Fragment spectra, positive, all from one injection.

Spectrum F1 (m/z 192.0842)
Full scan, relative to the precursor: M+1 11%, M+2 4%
MAIN PEAKS [20-100%]: 192.0844 [precursor]
OTHER PEAKS [0-20%]: 170.0628, 164.9579, 164.9464, 164.9298, 163.0454 [C9H9NS+•], 162.0376 [C9H8NS+], 150.0377 [C8H8NS+], 149.0296 [C8H7NS+•], 121.0065, 119.0499, 109.0114 [C6H5S+]
-> Ion formula C11H14NS+; adduct and structure open. tR 911 s. CE 30.

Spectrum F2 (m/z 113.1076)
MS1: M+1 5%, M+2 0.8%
MAIN PEAKS [20-100%]: 113.1078 [precursor], 96.0816 [C6H10N+], 79.0549, 69.0708 [C5H9+], 58.0660 [C3H8N+]
OTHER PEAKS [0-20%]: 96.9814, 86.0972, 85.0768 [C4H9N2+], 75.9593, 72.0816 [C4H10N+], 57.0456
-> C6H13N2+; most likely C6H12N2 as [M+H]+. No structure assigned. tR 924 s. CE 30.

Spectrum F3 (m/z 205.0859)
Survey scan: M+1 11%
MAIN PEAKS [20-100%]: 149.0233 [C8H5O3+]
OTHER PEAKS [0-20%]: 167.0877, 164.9409, 147.8440, 57.0707 [C4H9+]
-> Ion formula C12H13O3+; adduct and structure open. Likely class: Benzene and substituted derivatives. tR 922 s. CE 30.
Chance of each structure for C12H14O4 [M+H-H2O]+: 0.30 Diethyl phthalate, CCOC(=O)c1ccccc1C(=O)OCC | 0.08 Monobutyl phthalate, CCCCOC(=O)c1ccccc1C(=O)O | 0.62 other

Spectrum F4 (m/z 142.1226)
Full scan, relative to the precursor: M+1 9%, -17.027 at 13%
MAIN PEAKS [20-100%]: 142.1229 [precursor], 83.0863 [C6H11+], 60.0453 [C2H6NO+]
OTHER PEAKS [0-20%]: 82.0662 [C5H8N+]
-> Ion formula C8H16NO+; adduct and structure open. tR 918 s. CE 30.
Chance of each structure for C8H15NO [M+H]+: 0.23 N-Cyclohexylacetamide, CC(=O)NC1CCCCC1 | 0.06 N-cyclohexylethanimine oxide, CC=[N+]([O-])C1CCCCC1 | 0.71 other

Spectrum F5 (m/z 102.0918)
MAIN PEAKS [20-100%]: 102.0920 [precursor], 74.0973 [C4H12N+], 58.0661 [C3H8N+]
OTHER PEAKS [0-20%]: 74.0608 [C3H8NO+], 72.0816 [C4H10N+], 60.0454 [C2H6NO+], 59.0738
-> Ion formula C5H12NO+; adduct and structure open. tR 919 s. CE 30.

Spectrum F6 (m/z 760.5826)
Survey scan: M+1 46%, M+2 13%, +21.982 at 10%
MAIN PEAKS [20-100%]: 184.0736 [C5H15NO4P+], 86.0971 [C5H12N+]
OTHER PEAKS [0-20%]: 185.0772, 125.0001 [C2H6O4P+], 104.1075, 71.0737, 60.0817 [C3H10N+]
-> [M+H]+ of PC 34:1, C42H82NO8P (rule-based lipid annotation). tR 911 s. CE 30.

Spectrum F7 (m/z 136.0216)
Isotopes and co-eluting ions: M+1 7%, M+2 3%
MAIN PEAKS [20-100%]: 136.0218 [precursor]
OTHER PEAKS [0-20%]: 109.0111 [C6H5S+], 82.0694, 57.9029
-> Ion formula C7H6NS+; adduct and structure open. tR 915 s. CE 30.

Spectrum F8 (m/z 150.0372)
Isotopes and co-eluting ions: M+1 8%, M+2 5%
MAIN PEAKS [20-100%]: 150.0374 [precursor]
OTHER PEAKS [0-20%]: 121.0289, 109.0112 [C6H5S+]
-> Ion formula C8H8NS+; adduct and structure open. Likely class: Benzothiazoles. tR 919 s. CE 30.

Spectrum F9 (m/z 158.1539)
MAIN PEAKS [20-100%]: 158.1541 [precursor], 117.1021, 102.0919 [C5H12NO+]
OTHER PEAKS [0-20%]: 147.8143, 74.0974 [C4H12N+]
-> Ion formula C9H20NO+; adduct and structure open. tR 915 s. CE 30.
Chance of each structure for C9H19NO [M+H]+: 0.12 N-(2-methylpropyl)pentanamide, CCCCC(=O)NCC(C)C | 0.06 N-butylpentanamide, CCCCNC(=O)CCCC | 0.82 other

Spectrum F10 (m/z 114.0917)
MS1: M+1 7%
MAIN PEAKS [20-100%]: 114.0918 [precursor]
OTHER PEAKS [0-20%]: 97.0655 [C6H9O+], 96.0816 [C6H10N+], 86.0970 [C5H12N+], 79.0550 [C6H7+], 72.0815 [C4H10N+], 69.0708 [C5H9+], 68.0504 [C4H6N+], 59.0694, 58.0660
-> [M+H]+ of Caprolactam (C6H11NO); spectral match. O=C1CCCCCN1 The spectrum does not separate it from Cyclohexanone oxime (ON=C1CCCCC1). Compound class: Organoheterocyclic compounds > Lactams. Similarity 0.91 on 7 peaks. tR 916 s. CE 30.

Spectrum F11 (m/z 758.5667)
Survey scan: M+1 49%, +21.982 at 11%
MAIN PEAKS [20-100%]: 184.0735 [C5H15NO4P+], 125.0000 [C2H6O4P+], 86.0971 [C5H12N+]
OTHER PEAKS [0-20%]: 299.0611, 167.0557, 149.0451, 104.1076, 73.0476, 71.0738, 60.0816 [C3H10N+]
-> Lipid: PC 34:2 (C42H80NO8P, [M+H]+). tR 917 s. CE 30.

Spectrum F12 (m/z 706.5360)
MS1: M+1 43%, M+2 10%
MAIN PEAKS [20-100%]: 184.0736 [C5H15NO4P+], 125.0001 [C2H6O4P+], 86.0972 [C5H12N+]
OTHER PEAKS [0-20%]: 185.0771, 104.1072, 71.0738, 60.0817 [C3H10N+]
-> Fragments are those of a phosphatidylcholine. Mass fits PC 30:0, C38H76NO8P, as [M+H]+. tR 924 s. CE 30.

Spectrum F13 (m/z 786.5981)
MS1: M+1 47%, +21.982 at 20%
MAIN PEAKS [20-100%]: 184.0736 [C5H15NO4P+], 125.0001 [C2H6O4P+], 86.0971 [C5H12N+]
OTHER PEAKS [0-20%]: 185.0775, 104.1073, 71.0739, 60.0817 [C3H10N+]
-> PC 36:2, C44H84NO8P, [M+H]+; phosphatidylcholine by its class-specific fragments. Sum composition; the individual chains are not resolved. tR 923 s. CE 30.

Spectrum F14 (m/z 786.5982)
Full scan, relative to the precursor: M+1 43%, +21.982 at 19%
MAIN PEAKS [20-100%]: 184.0736 [C5H15NO4P+], 125.0001 [C2H6O4P+], 86.0971 [C5H12N+]
OTHER PEAKS [0-20%]: 185.0768, 104.1076, 71.0737, 60.0817 [C3H10N+]
-> Lipid: PC 36:2 (C44H84NO8P, [M+H]+). tR 915 s. CE 30.

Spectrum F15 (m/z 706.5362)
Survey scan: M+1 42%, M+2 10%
MAIN PEAKS [20-100%]: 184.0736 [C5H15NO4P+], 86.0971 [C5H12N+]
OTHER PEAKS [0-20%]: 185.0775, 125.0001 [C2H6O4P+], 104.1076, 71.0737, 60.0817 [C3H10N+]
-> Level 3: PC 30:0 | C38H76NO8P | [M+H]+. tR 916 s. CE 30.

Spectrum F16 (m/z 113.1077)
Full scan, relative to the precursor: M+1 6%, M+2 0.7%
MAIN PEAKS [20-100%]: 113.1079 [precursor], 96.0814 [C6H10N+], 79.0551, 69.0707 [C5H9+], 58.0661 [C3H8N+]
OTHER PEAKS [0-20%]: 97.0656, 85.0768 [C4H9N2+], 73.0894, 72.0816 [C4H10N+], 71.9327, 67.0552
-> C6H13N2+; most likely C6H12N2 as [M+H]+. No structure assigned. tR 918 s. CE 30.

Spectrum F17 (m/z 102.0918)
MAIN PEAKS [20-100%]: 102.0920 [precursor], 74.0973 [C4H12N+], 58.0660 [C3H8N+]
OTHER PEAKS [0-20%]: 74.0609 [C3H8NO+], 72.0816 [C4H10N+], 59.0737
-> Ion formula C5H12NO+; adduct and structure open. tR 911 s. CE 30.

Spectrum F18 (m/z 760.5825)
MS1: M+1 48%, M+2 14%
MAIN PEAKS [20-100%]: 184.0736 [C5H15NO4P+], 86.0971 [C5H12N+]
OTHER PEAKS [0-20%]: 185.0771, 125.0001 [C2H6O4P+], 104.1075, 71.0738, 60.0817 [C3H10N+]
-> Lipid: PC 34:1 (C42H82NO8P, [M+H]+). tR 924 s. CE 30.

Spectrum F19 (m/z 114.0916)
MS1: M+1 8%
MAIN PEAKS [20-100%]: 114.0918 [precursor]
OTHER PEAKS [0-20%]: 97.0654 [C6H9O+], 96.0814 [C6H10N+], 86.0975 [C5H12N+], 79.0550 [C6H7+], 72.0817 [C4H10N+], 70.0659, 69.0708 [C5H9+], 68.0502 [C4H6N+], 67.0550 [C5H7+], 58.0660
-> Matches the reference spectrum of Caprolactam. Formula C6H11NO, ion [M+H]+, structure O=C1CCCCCN1. The isomer Cyclohexanone oxime (ON=C1CCCCC1) fits about as well. (Organoheterocyclic compounds / Lactams). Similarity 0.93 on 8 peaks. tR 923 s. CE 30.

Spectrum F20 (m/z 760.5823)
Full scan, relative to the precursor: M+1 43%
MAIN PEAKS [20-100%]: 184.0736 [C5H15NO4P+], 125.0002 [C2H6O4P+], 86.0972 [C5H12N+]
OTHER PEAKS [0-20%]: 185.0773, 104.1077, 71.0738, 60.0817 [C3H10N+]
-> Lipid: PC 34:1 (C42H82NO8P, [M+H]+). tR 917 s. CE 30.

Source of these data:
Source: Homo sapiens
Instrument: Thermo Q Exactive Orbitrap
Strain: T24 bladder cancer cell line
Material: cultured cells
Method: positive mode, reversed phase
Time: 24 h
Sample: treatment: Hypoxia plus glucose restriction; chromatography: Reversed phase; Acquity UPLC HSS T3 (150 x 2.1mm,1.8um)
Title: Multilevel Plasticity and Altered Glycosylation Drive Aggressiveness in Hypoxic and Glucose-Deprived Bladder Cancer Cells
